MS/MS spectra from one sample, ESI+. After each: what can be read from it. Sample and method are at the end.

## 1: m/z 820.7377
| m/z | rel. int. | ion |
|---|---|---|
| 521.4563 | 100 | C33H61O4+ |
| 603.5352 | 34 | C39H71O4+ |
| 549.4881 | 34 | C35H65O4+ |
| 575.5031 | 21 | C37H67O4+ |
| 265.2528 | 14 | C18H33O+ |
| 95.0853 | 14 | C7H11+ |
| 547.4729 | 12 | C35H63O4+ |
| 109.1010 | 10 | C8H13+ |
| 121.1011 | 8 | C9H13+ |
| 135.1168 | 8 | C10H15+ |
| 183.1744 | 6 | C12H23O+ |
| 97.1010 | 5 | C7H13+ |
| 237.2215 | 5 | C16H29O+ |
| 247.2419 | 5 | C18H31+ |
| 123.1167 | 5 | C9H15+ |
| 111.1168 | 4 | C8H15+ |
| 149.1326 | 4 |  |
| 577.5203 | 3 |  |
Call: Level 3: TG 48:2 | C51H94O6 | [M+NH4]+. Only the total of carbons and double bonds is known. Retention 27.1 min.

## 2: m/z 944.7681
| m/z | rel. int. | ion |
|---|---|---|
| 599.5037 | 100 | C39H67O4+ |
| 95.0853 | 64 | C7H11+ |
| 337.2735 | 64 | C21H37O3+ |
| 647.5035 | 58 | C43H67O4+ |
| 119.0855 | 47 | C9H11+ |
| 91.0539 | 45 | C7H7+ |
| 133.1012 | 45 | C10H13+ |
| 623.5031 | 43 | C41H67O4+ |
| 121.1011 | 40 | C9H13+ |
| 105.0698 | 39 | C8H9+ |
| 203.1794 | 38 | C15H23+ |
| 109.1010 | 35 | C8H13+ |
| 93.0696 | 35 | C7H9+ |
| 131.0855 | 31 | C10H11+ |
| 147.1169 | 30 | C11H15+ |
| 107.0854 | 29 | C8H11+ |
| 263.2368 | 29 | C18H31O+ |
| 161.1325 | 27 | C12H17+ |
Call: Level 3: TG 58:10 | C61H98O6 | [M+NH4]+. Only the total of carbons and double bonds is known. Retention 26.5 min.

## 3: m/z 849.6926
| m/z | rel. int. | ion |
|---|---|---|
| 571.4731 | 100 | C37H63O4+ |
| 569.4553 | 91 |  |
| 593.4477 | 84 |  |
| 621.4940 | 83 |  |
| 595.4737 | 50 | C39H63O4+ |
| 567.4342 | 45 |  |
| 597.4985 | 23 |  |
| 623.5261 | 19 | C38H71O6+ |
| 549.5345 | 12 |  |
| 599.4929 | 8 |  |
| 547.4866 | 8 |  |
| 594.4604 | 6 |  |
| 625.5535 | 6 |  |
| 622.4689 | 5 |  |
| 572.5923 | 5 |  |
| 573.5870 | 5 |  |
| 570.4803 | 5 |  |
Call: Tentative composition C53H94NaO6+. Retention 26.9 min.

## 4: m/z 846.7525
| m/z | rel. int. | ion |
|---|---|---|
| 575.5023 | 100 | C37H67O4+ |
| 549.4875 | 91 | C35H65O4+ |
| 547.4720 | 91 | C35H63O4+ |
| 573.4875 | 39 | C37H65O4+ |
| 601.5184 | 39 | C39H69O4+ |
| 95.0852 | 25 | C7H11+ |
| 109.1010 | 20 | C8H13+ |
| 135.1169 | 18 | C10H15+ |
| 237.2208 | 17 | C16H29O+ |
| 265.2520 | 16 | C18H33O+ |
| 121.1008 | 16 | C9H13+ |
| 149.1325 | 13 | C11H17+ |
| 97.1008 | 12 | C7H13+ |
| 123.1168 | 12 | C9H15+ |
| 263.2373 | 12 | C18H31O+ |
| 111.1167 | 8 | C8H15+ |
| 137.1324 | 6 | C10H17+ |
| 247.2406 | 6 |  |
Call: Level 3: TG 50:3 | C53H96O6 | [M+NH4]+. Retention 27.1 min.

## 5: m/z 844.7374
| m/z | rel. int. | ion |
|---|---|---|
| 547.4724 | 100 | C35H63O4+ |
| 599.5038 | 51 | C39H67O4+ |
| 549.4879 | 31 | C35H65O4+ |
| 95.0852 | 23 | C7H11+ |
| 573.4871 | 21 | C37H65O4+ |
| 571.4716 | 19 | C37H63O4+ |
| 263.2368 | 14 | C18H31O+ |
| 545.4562 | 14 | C35H61O4+ |
| 109.1010 | 14 | C8H13+ |
| 123.1167 | 12 | C9H15+ |
| 135.1168 | 12 | C10H15+ |
| 121.1011 | 11 | C9H13+ |
| 575.5026 | 8 | C37H67O4+ |
| 211.2056 | 8 | C14H27O+ |
| 261.2212 | 7 | C18H29O+ |
| 137.1324 | 7 | C10H17+ |
| 149.1325 | 6 | C11H17+ |
| 93.0695 | 6 | C7H9+ |
Call: Lipid: TG 50:4 (C53H94O6, [M+NH4]+). Retention 26.8 min.

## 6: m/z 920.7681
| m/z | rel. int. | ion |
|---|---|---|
| 599.5038 | 100 | C39H67O4+ |
| 337.2736 | 51 | C21H37O3+ |
| 623.5034 | 48 | C41H67O4+ |
| 95.0853 | 36 | C7H11+ |
| 203.1794 | 30 | C15H23+ |
| 133.1012 | 25 | C10H13+ |
| 109.1010 | 24 | C8H13+ |
| 263.2368 | 24 | C18H31O+ |
| 119.0855 | 23 | C9H11+ |
| 121.1011 | 22 | C9H13+ |
| 91.0539 | 20 | C7H7+ |
| 105.0698 | 17 | C8H9+ |
| 147.1168 | 17 | C11H15+ |
| 123.1167 | 17 | C9H15+ |
| 93.0696 | 16 | C7H9+ |
| 161.1325 | 15 | C12H17+ |
| 269.2262 | 14 | C20H29+ |
| 131.0856 | 14 | C10H11+ |
Call: Lipid: TG 56:8 (C59H98O6, [M+NH4]+). Retention 26.7 min.

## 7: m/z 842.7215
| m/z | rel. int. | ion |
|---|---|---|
| 825.6741 | 100 |  |
| 547.4725 | 39 | C35H63O4+ |
| 597.4575 | 31 |  |
| 545.4209 | 25 | C34H57O5+ |
| 599.4868 | 13 |  |
| 601.6223 | 10 |  |
| 807.7683 | 9 |  |
| 571.4735 | 6 | C37H63O4+ |
| 543.4303 | 4 |  |
| 573.4781 | 3 |  |
| 549.4808 | 2 |  |
| 261.1558 | 2 |  |
| 569.4981 | 1 |  |
| 337.3434 | 1 |  |
| 285.1953 | 1 |  |
| 243.1670 | 1 |  |
| 521.4670 | 1 |  |
Call: triacylglycerol; TG 50:5; C53H92O6; [M+NH4]+. Retention 26.4 min.

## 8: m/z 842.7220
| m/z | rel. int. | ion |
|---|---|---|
| 521.4563 | 100 | C33H61O4+ |
| 575.5030 | 86 | C37H67O4+ |
| 601.5189 | 73 | C39H69O4+ |
| 545.4562 | 60 | C35H61O4+ |
| 95.0853 | 60 | C7H11+ |
| 109.1011 | 48 | C8H13+ |
| 121.1012 | 44 | C9H13+ |
| 543.4413 | 43 | C35H59O4+ |
| 569.4566 | 36 | C37H61O4+ |
| 135.1168 | 32 | C10H15+ |
| 339.2896 | 31 | C21H39O3+ |
| 203.1796 | 28 | C15H23+ |
| 123.1168 | 28 | C9H15+ |
| 133.1013 | 25 | C10H13+ |
| 91.0541 | 24 | C7H7+ |
| 149.1327 | 23 | C11H17+ |
| 265.2532 | 23 | C18H33O+ |
| 119.0855 | 22 | C9H11+ |
Call: Level 3: TG 50:5 | C53H92O6 | [M+NH4]+. Retention 26.6 min.

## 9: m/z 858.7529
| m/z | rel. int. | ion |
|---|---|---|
| 561.4874 | 100 | C36H65O4+ |
| 599.5037 | 46 | C39H67O4+ |
| 95.0852 | 17 | C7H11+ |
| 263.2368 | 15 | C18H31O+ |
| 109.1010 | 12 | C8H13+ |
| 123.1168 | 8 | C9H15+ |
| 121.1012 | 6 | C9H13+ |
| 225.2212 | 6 | C15H29O+ |
| 245.2262 | 5 | C18H29+ |
| 137.1324 | 5 | C10H17+ |
| 135.1168 | 4 | C10H15+ |
| 149.1324 | 4 | C11H17+ |
| 161.1324 | 4 |  |
| 175.1480 | 4 |  |
| 133.1013 | 4 |  |
| 575.5028 | 4 |  |
| 337.2734 | 4 |  |
| 559.4727 | 4 |  |
Call: Level 3: TG 51:4 | C54H96O6 | [M+NH4]+. Retention 27.0 min.

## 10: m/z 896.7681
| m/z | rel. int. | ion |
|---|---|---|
| 599.5041 | 100 | C39H67O4+ |
| 600.5073 | 88 |  |
| 95.0853 | 23 | C7H11+ |
| 263.2370 | 23 | C18H31O+ |
| 109.1011 | 15 | C8H13+ |
| 123.1168 | 12 | C9H15+ |
| 121.1012 | 10 | C9H13+ |
| 337.2736 | 8 | C21H37O3+ |
| 135.1170 | 8 | C10H15+ |
| 161.1326 | 7 | C12H17+ |
| 245.2264 | 7 | C18H29+ |
| 133.1013 | 7 | C10H13+ |
| 175.1482 | 7 | C13H19+ |
| 107.0854 | 7 | C8H11+ |
| 264.2404 | 6 |  |
| 93.0696 | 6 | C7H9+ |
| 149.1326 | 6 | C11H17+ |
| 137.1325 | 6 | C10H17+ |
Call: [M+NH4]+ of TG 54:6, C57H98O6 (rule-based lipid annotation). Sum composition; the individual chains are not resolved. Retention 26.8 min.

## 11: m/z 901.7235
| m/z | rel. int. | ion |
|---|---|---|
| 901.7258 | 100 | precursor |
| 621.4854 | 14 |  |
| 623.5013 | 10 |  |
| 599.5042 | 9 | C39H67O4+ |
| 619.4703 | 9 |  |
| 601.5191 | 7 | C39H69O4+ |
| 597.4880 | 6 | C39H65O4+ |
| 645.4867 | 1 | C41H66NaO4+ |
| 95.0853 | 1 | C7H11+ |
| 263.2371 | 1 | C18H31O+ |
| 121.1013 | 1 | C9H13+ |
| 265.2523 | 1 | C18H33O+ |
| 109.1011 | 1 | C8H13+ |
| 575.5073 | 1 |  |
| 135.1169 | 1 | C10H15+ |
| 301.2138 | 1 | C18H30NaO2+ |
| 303.2296 | 1 | C18H32NaO2+ |
| 573.4908 | 1 |  |
Call: C57H98NaO6+; most likely C57H98O6 as [M+Na]+. No structure assigned. Likely class: Glycerolipids. Confidence 0.98. Retention 27.0 min.

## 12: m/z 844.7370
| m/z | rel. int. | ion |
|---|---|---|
| 549.4883 | 100 | C35H65O4+ |
| 547.4727 | 100 | C35H63O4+ |
| 571.4719 | 91 | C37H63O4+ |
| 95.0853 | 70 | C7H11+ |
| 545.4567 | 66 | C35H61O4+ |
| 575.5030 | 62 | C37H67O4+ |
| 603.5352 | 53 | C39H71O4+ |
| 573.4877 | 50 | C37H65O4+ |
| 601.5186 | 50 | C39H69O4+ |
| 109.1011 | 48 | C8H13+ |
| 121.1011 | 44 | C9H13+ |
| 599.5038 | 43 | C39H67O4+ |
| 123.1168 | 42 | C9H15+ |
| 135.1169 | 39 | C10H15+ |
| 313.2736 | 33 | C19H37O3+ |
| 93.0697 | 26 | C7H9+ |
| 551.5043 | 25 | C35H67O4+ |
| 265.2524 | 24 | C18H33O+ |
Call: triacylglycerol; TG 50:4; C53H94O6; [M+NH4]+. Retention 27.0 min.

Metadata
Species: Homo sapiens
Instrument: LTQ Velos ETD
This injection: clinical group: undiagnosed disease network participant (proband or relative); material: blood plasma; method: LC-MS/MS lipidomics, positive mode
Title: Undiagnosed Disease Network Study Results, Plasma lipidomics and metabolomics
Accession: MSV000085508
